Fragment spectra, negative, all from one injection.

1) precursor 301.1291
59.0139 100 C2H3O2-
301.1297 34 C14H21O7- (precursor)
113.0612 17 C6H9O2-
Call: The ion is C14H21O7-. Eluted at 11.3 min. Energy setting: 30.

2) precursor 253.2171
253.2174 100 C16H29O2- (precursor)
209.1551 64 C13H21O2-
171.1036 10
161.8408 9
146.8240 9
Call: The ion is C16H29O2-. May be an in-source fragment. Eluted at 11.3 min. Energy setting: 30.

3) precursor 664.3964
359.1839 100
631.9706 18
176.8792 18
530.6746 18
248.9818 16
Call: Unknown. Eluted at 11.3 min. Energy setting: 30.

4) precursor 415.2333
59.0138 100 C2H3O2-
87.0090 26 C3H3O3-
143.0716 22 C7H11O3-
415.2317 22 C21H35O8- (precursor)
318.7468 15
387.2746 13
399.1124 13
224.1105 12
Call: The ion is C21H35O8-. Eluted at 11.3 min. Energy setting: 30.

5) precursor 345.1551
59.0138 100 C2H3O2-
87.0087 34 C3H3O3-
113.0609 24 C6H9O2-
345.1562 16 C16H25O8- (precursor)
57.0349 16 C3H5O-
79.9261 12
307.2648 11
84.9231 11
Call: The ion is C16H25O8-. Eluted at 11.3 min. Energy setting: 30.

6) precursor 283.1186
59.0137 100 C2H3O2-
83.0500 82 C5H7O-
99.0451 81 C5H7O2-
57.0347 67 C3H5O-
81.0347 66 C5H5O-
180.8947 53
71.0296 49
Call: The ion is C14H19O6-. Eluted at 11.3 min. Energy setting: 30.
Chance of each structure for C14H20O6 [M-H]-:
Clonostachydiol, CC1CCC(O)C=CC(=O)OC(C)C(O)C=CC(=O)O1 (0.18)
10-epi-colletodiol, CC1CC=CC(=O)OC(C)CC(O)C(O)C=CC(=O)O1 (0.04)
something else (0.78)

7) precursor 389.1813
59.0138 100 C2H3O2-
87.0088 9 C3H3O3-
182.1397 6
127.0395 6 C6H7O3-
303.6909 5
123.1628 5
Call: The ion is C18H29O9-. Eluted at 11.3 min. Energy setting: 30.

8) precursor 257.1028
257.1043 100 C12H17O6- (precursor)
87.0087 69 C3H3O3-
197.0817 60 C10H13O4-
57.0345 46 C3H5O-
83.0501 40 C5H7O-
213.1141 40 C11H17O4-
197.0526 36
155.0714 36 C8H11O3-
Call: The ion is C12H17O6-. Eluted at 11.2 min. Energy setting: 30.

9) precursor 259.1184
259.1195 100 C12H19O6- (precursor)
87.0086 91 C3H3O3-
59.0136 56 C2H3O2-
99.0453 27 C5H7O2-
143.0709 23 C7H11O3-
137.0970 13 C9H13O-
111.0821 11 C7H11O-
155.1079 11 C9H15O2-
99.1166 10
Call: The ion is C12H19O6-. Eluted at 11.2 min. Energy setting: 30.

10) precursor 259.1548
87.0086 100 C3H3O3-
59.0140 76 C2H3O2-
259.1554 51 C13H23O5- (precursor)
99.0453 22 C5H7O2-
111.0818 20 C7H11O-
143.0719 19 C7H11O3-
57.0347 18 C3H5O-
95.0499 18 C6H7O-
62.9531 15
89.0257 14
79.0411 12
Call: The ion is C13H23O5-. Eluted at 11.3 min. Energy setting: 30.

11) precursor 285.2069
285.2082 100 C16H29O4- (precursor)
59.0138 84 C2H3O2-
87.0086 31 C3H3O3-
113.0615 26 C6H9O2-
228.7854 25
168.0604 23
66.8806 22
Call: The ion is C16H29O4-. Eluted at 11.3 min. Energy setting: 30.

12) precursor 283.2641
283.2642 100 C18H35O2- (precursor)
83.0501 1 C5H7O-
57.0345 1 C3H5O-
59.0137 1 C2H3O2-
99.0451 1 C5H7O2-
239.1650 1
97.0657 1 C6H9O-
Call: The ion is C18H35O2-. Class: Fatty Acyls. May be an in-source fragment. Eluted at 11.2 min. Energy setting: 30.

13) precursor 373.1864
59.0138 100 C2H3O2-
373.1842 25 C18H29O8- (precursor)
87.0085 23 C3H3O3-
150.8244 19
113.0615 19 C6H9O2-
97.0653 18 C6H9O-
313.1683 18
111.9723 17
205.8659 16
Call: The ion is C18H29O8-. Eluted at 11.2 min. Energy setting: 30.

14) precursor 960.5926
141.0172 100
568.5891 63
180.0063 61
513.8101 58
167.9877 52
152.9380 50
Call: No annotation. Eluted at 11.3 min. Energy setting: 30.

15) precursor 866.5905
303.2338 100 C20H31O2-
281.2486 81 C18H33O2-
792.5517 29
109.1409 23
Call: Likely formula C46H82NO8P ([M+CH3COO]-, ion C48H85NO10P-). Eluted at 11.3 min. Energy setting: 30.

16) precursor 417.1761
59.0138 100 C2H3O2-
113.0606 14 C6H9O2-
97.0657 11 C6H9O-
99.0456 9 C5H7O2-
Call: The ion is C19H29O10-. Eluted at 11.3 min. Energy setting: 30.

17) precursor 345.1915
59.0138 100 C2H3O2-
87.0086 24 C3H3O3-
113.0608 22 C6H9O2-
57.0343 14 C3H5O-
284.2405 13
167.0229 13
323.7434 12
97.0655 12 C6H9O-
160.0803 11
199.8793 10
213.7808 10
111.0803 10
Call: The ion is C17H29O7-. Eluted at 11.3 min. Energy setting: 30.

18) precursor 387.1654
59.0138 100 C2H3O2-
87.0085 18 C3H3O3-
55.0660 12
Call: The ion is C18H27O9-. Eluted at 11.3 min. Energy setting: 30.

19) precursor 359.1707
59.0138 100 C2H3O2-
97.0654 23 C6H9O-
87.0088 16 C3H3O3-
223.0889 12
272.7659 12
173.8177 11
Call: The ion is C17H27O8-. Eluted at 11.2 min. Energy setting: 30.

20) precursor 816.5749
267.2329 100 C17H31O2-
279.2330 61 C18H31O2-
742.5392 32 C41H77NO8P-
255.2328 30 C16H31O2-
253.2173 6 C16H29O2-
268.2354 5
281.2494 5 C18H33O2-
743.5422 5
168.0429 4 C4H11NO4P-
492.3096 4 C24H47NO7P-
480.3095 3
280.2363 3
224.0699 3
Call: Head-group and chain ions give phosphatidylcholine: PC 17:1_17:1, C42H80NO8P, [M+CH3COO]-. Chain lengths come from the fragments; sn-positions and double-bond positions are open. Eluted at 11.2 min. Energy setting: 30.

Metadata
Species: Caenorhabditis elegans
Instrument: Thermo Orbitrap ID-X Tribrid
This injection: material: whole worms (day 1 adults); medium: NGM plates with OP50, 51 mM NaCl; genotype: osm-8(dr170) mutant; time: day 1 adult; method: negative mode lipidomics, C18; sample source: C.Elegans tissue
Project: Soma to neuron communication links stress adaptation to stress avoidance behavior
